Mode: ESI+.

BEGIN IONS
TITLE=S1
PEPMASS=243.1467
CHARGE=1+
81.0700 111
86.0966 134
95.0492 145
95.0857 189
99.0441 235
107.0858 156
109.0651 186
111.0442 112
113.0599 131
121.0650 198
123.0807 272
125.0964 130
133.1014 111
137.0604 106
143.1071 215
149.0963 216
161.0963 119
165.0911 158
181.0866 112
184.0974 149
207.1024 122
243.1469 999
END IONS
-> C13H20N2NaO+; most likely C13H20N2O as [M+Na]+. No structure assigned. This ion alone may not settle the call. (p = 0.92). Retention time: 117 s.

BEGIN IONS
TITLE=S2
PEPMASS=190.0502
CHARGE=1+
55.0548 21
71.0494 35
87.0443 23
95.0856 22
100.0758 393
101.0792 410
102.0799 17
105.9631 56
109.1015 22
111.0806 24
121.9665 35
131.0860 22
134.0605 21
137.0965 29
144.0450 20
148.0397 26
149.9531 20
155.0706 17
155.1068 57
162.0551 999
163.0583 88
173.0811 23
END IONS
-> C10H8NO3+; most likely C10H7NO3 as [M+H]+. No structure assigned. (p = 0.91). Retention time: 124 s.
Candidates for C10H7NO3 [M+H]+, with the chance of each: Kynurenic acid, O=C(O)c1cc(=O)c2ccccc2[nH]1 0.07; 8-hydroxy-2-quinolinecarboxylic acid, O=C(O)c1ccc2cccc(O)c2n1 0.06; (8-hydroxyquinolin-2-yl) formate, O=COc1ccc2cccc(O)c2n1 0.04; not listed 0.83

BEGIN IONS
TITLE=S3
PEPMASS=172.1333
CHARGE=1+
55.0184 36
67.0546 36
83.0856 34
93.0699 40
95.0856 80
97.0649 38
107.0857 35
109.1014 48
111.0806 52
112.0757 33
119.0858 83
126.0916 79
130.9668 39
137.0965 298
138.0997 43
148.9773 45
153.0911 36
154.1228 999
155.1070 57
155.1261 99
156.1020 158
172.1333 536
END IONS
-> Composition C9H18NO2+; not identified further. (p = 1.00). Retention time: 129 s.
Candidates for C9H17NO2 [M+H]+, with the chance of each: gabapentin, NCC1(CC(=O)O)CCCCC1 0.48; not listed 0.52

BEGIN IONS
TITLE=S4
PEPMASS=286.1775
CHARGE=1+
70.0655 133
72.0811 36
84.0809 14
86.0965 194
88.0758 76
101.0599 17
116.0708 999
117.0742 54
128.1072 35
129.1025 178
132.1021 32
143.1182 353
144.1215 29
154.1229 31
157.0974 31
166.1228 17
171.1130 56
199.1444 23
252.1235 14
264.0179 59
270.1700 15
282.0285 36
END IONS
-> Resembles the [M+H]+ spectrum of Leucylproline (CC(C)CC(N)C(=O)N1CCCC1C(=O)O, m/z 229.1547); the precursor differs by +C2H3NO. (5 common, 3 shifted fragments) Likely C13H23N3O4, observed as [M+H]+. The link is tentative. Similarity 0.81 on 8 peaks. Retention time: 123 s.

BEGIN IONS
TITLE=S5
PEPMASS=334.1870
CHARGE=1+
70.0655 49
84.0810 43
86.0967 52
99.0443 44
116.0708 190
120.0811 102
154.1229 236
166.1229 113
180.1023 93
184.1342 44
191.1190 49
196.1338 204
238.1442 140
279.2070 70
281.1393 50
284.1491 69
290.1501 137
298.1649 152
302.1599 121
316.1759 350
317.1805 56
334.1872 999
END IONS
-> Formula C15H27NO7 ([M+H]+), rings plus double bonds: 3. No structure assigned. Retention time: 141 s.

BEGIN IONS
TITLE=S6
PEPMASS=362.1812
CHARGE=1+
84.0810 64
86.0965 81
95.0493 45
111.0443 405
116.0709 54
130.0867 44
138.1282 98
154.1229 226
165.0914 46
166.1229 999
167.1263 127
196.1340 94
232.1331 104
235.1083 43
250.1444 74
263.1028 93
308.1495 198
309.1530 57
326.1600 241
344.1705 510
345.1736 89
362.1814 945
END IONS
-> Tentative composition C16H28NO8+. (p = 0.77). Retention time: 131 s.

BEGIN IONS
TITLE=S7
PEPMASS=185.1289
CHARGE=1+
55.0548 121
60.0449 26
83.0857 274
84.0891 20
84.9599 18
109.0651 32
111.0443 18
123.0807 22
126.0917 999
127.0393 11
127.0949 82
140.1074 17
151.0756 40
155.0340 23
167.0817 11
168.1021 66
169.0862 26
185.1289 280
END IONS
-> Composition C9H17N2O2+; not identified further. (p = 0.94). Retention time: 119 s.

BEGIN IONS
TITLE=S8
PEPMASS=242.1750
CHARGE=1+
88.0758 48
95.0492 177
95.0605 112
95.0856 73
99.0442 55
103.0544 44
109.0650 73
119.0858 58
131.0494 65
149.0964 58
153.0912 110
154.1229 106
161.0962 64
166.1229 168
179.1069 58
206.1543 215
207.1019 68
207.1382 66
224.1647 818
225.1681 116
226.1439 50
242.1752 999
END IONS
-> Composition C13H24NO3+; not identified further. (p = 1.00). Retention time: 134 s.

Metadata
Organism: Homo sapiens
Acquired on: Q Exactive
Study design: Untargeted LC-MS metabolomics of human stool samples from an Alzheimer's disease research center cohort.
Material: stool
Data set: U19 Stanford ADRC Samples
